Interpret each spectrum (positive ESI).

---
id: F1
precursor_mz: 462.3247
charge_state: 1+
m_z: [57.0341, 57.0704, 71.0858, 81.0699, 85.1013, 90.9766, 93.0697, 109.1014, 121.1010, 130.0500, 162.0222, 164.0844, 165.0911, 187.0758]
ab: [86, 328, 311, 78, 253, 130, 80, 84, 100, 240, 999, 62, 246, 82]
Level 4: C24H48NO5S+. It comes off at 7.9 min.
Annotated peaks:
57.0341: C3H5O+
57.0704: C4H9+
71.0858: C5H11+
81.0699: C6H9+
85.1013: C6H13+
93.0697: C7H9+
109.1014: C8H13+
121.1010: C9H13+
130.0500: C5H8NO3+
162.0222: C5H8NO3S+
165.0911: C10H13O2+
187.0758: C12H11O2+

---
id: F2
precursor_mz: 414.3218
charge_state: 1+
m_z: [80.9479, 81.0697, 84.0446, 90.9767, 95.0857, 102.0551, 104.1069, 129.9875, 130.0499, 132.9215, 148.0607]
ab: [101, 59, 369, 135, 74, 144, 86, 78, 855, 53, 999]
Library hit: Glu-C18:0; C23H43NO5; [M+H]+; CCCCCCCCCCCCCCCCCC(=O)NC(CCC(=O)O)C(=O)O. The spectrum does not place double bonds or branches. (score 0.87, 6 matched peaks). It comes off at 7.6 min.
Annotated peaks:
81.0697: C6H9+
84.0446: C4H6NO+
95.0857: C7H11+
102.0551: C4H8NO2+
130.0499: C5H8NO3+
148.0607: C5H10NO4+

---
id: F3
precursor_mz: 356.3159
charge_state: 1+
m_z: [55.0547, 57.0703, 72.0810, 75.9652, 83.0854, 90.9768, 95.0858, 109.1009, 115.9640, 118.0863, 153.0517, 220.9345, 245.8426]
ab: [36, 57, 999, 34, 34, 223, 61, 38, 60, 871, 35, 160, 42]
C21H42NO3+; most likely C21H41NO3 as [M+H]+. No structure assigned. (p = 0.96). It comes off at 7.9 min.
Candidates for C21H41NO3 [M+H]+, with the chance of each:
30% N-Palmitoyl valine, CCCCCCCCCCCCCCCC(=O)NC(C(=O)O)C(C)C
4% 2-(hexadecanoylamino)pentanoic acid, CCCCCCCCCCCCCCCC(=O)NC(CCC)C(=O)O
66% something else
Annotated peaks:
57.0703: C4H9+
72.0810: C4H10N+
95.0858: C7H11+
118.0863: C5H12NO2+

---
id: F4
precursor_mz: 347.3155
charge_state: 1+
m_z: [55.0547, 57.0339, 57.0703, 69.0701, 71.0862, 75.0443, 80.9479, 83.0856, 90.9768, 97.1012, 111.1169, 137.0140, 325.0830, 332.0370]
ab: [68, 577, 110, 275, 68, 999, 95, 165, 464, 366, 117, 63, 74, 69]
C20H43O4+; most likely C20H42O4 as [M+H]+. No structure assigned. (p = 0.97). It comes off at 7.7 min.
Candidates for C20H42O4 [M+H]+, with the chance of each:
5% 3-(2-hydroxyheptadecoxy)propane-1,2-diol, CCCCCCCCCCCCCCCC(O)COCC(O)CO
5% 1-O-(2R-methoxy-hexadecyl)-glycerol, CCCCCCCCCCCCCCC(COCC(O)CO)OC
90% something else
Annotated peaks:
55.0547: C4H7+
57.0339: C3H5O+
57.0703: C4H9+
69.0701: C5H9+
71.0862: C5H11+
75.0443: C3H7O2+
83.0856: C6H11+
97.1012: C7H13+
111.1169: C8H15+

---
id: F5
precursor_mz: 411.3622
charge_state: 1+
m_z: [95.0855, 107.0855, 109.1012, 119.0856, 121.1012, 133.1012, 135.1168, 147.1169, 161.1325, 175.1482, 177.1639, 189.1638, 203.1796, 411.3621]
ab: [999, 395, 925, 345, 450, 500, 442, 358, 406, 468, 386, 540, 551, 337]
Level 3: related to the [M+H-H2O]+ ion of Beta-Boswellic acid, CC1CCC2(C)CCC3(C)C(=CCC4C5(C)CCC(O)C(C)(C(=O)O)C5CCC43C)C2C1C, with -CO (-27.9949 Da). Ion formula C29H47O+. The formula is firmer than the structure. It comes off at 7.9 min.
Annotated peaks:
95.0855: C7H11+
107.0855: C8H11+
109.1012: C8H13+
119.0856: C9H11+
121.1012: C9H13+
133.1012: C10H13+
135.1168: C10H15+
147.1169: C11H15+
161.1325: C12H17+
175.1482: C13H19+
177.1639: C13H21+
189.1638: C14H21+
203.1796: C15H23+
411.3621: precursor
